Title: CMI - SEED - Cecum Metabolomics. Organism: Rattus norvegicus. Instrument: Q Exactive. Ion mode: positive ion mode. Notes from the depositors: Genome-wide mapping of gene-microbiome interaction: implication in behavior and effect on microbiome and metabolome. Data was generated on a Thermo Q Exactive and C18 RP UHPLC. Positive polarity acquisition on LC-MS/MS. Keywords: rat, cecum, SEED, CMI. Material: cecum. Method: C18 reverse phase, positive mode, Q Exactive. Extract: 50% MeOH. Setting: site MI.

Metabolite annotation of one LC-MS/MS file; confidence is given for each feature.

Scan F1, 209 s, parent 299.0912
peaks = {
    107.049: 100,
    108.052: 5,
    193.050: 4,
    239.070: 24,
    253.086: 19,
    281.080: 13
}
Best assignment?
Ion formula C17H15O5+; adduct and structure open.
Assigned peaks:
- 107.049 = C7H7O+
- 193.050 = C10H9O4+
- 239.070 = C15H11O3+
- 253.086 = C16H13O3+
- 281.080 = C17H13O4+

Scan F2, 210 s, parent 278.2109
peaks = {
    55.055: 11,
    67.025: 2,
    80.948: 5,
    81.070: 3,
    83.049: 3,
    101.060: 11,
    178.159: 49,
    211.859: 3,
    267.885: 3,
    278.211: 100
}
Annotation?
Ion formula C17H28NO2+; adduct and structure open.
Assigned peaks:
- 55.055 = C4H7+
- 81.070 = C6H9+
- 83.049 = C5H7O+
- 101.060 = C5H9O2+
- 178.159 = C12H20N+
- 278.211 = C17H28NO2+ (precursor)

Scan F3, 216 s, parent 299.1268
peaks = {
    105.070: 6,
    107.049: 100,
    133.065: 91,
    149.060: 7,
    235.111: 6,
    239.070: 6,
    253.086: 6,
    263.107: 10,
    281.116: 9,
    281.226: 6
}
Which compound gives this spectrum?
[M+H]+, C18H18O4, Oc1cccc(CC2C(=O)OCC2Cc2cccc(O)c2)c1, Enterolactone [level 2].
Assigned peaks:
- 105.070 = C8H9+
- 107.049 = C7H7O+ (piece *Cc1cccc(O)c1)
- 133.065 = C9H9O+
- 149.060 = C9H9O2+
- 235.111 = C17H15O+
- 263.107 = C18H15O2+

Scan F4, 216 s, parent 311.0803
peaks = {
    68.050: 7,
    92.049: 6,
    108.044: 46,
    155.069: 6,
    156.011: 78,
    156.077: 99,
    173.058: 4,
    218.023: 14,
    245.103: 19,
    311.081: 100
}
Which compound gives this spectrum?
C12H14N4O4S, seen as [M+H]+. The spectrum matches Sulfadimethoxine, COc1cc(NS(=O)(=O)c2ccc(N)cc2)nc(OC)n1 (MSI level 2). Alternative with the same formula: Sulfadoxine (COc1ncnc(NS(=O)(=O)c2ccc(N)cc2)c1OC). Belongs to Benzenoids > Benzene and substituted derivatives.
Assigned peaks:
- 92.049 = C6H6N+
- 108.044 = C6H6NO+
- 156.011 = C6H6NO2S+
- 156.077 = C6H10N3O2+
- 218.023 = C6H8N3O4S+
- 245.103 = C12H13N4O2+
- 311.081 = C12H15N4O4S+ (precursor)

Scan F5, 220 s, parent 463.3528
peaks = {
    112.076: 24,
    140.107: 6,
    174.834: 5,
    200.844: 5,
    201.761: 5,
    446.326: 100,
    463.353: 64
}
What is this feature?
Ion formula C27H47N2O4+; adduct and structure open. Likely class: Steroids and steroid derivatives.
Assigned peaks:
- 112.076 = C6H10NO+
- 140.107 = C8H14NO+
- 446.326 = C27H44NO4+
- 463.353 = C27H47N2O4+ (precursor)
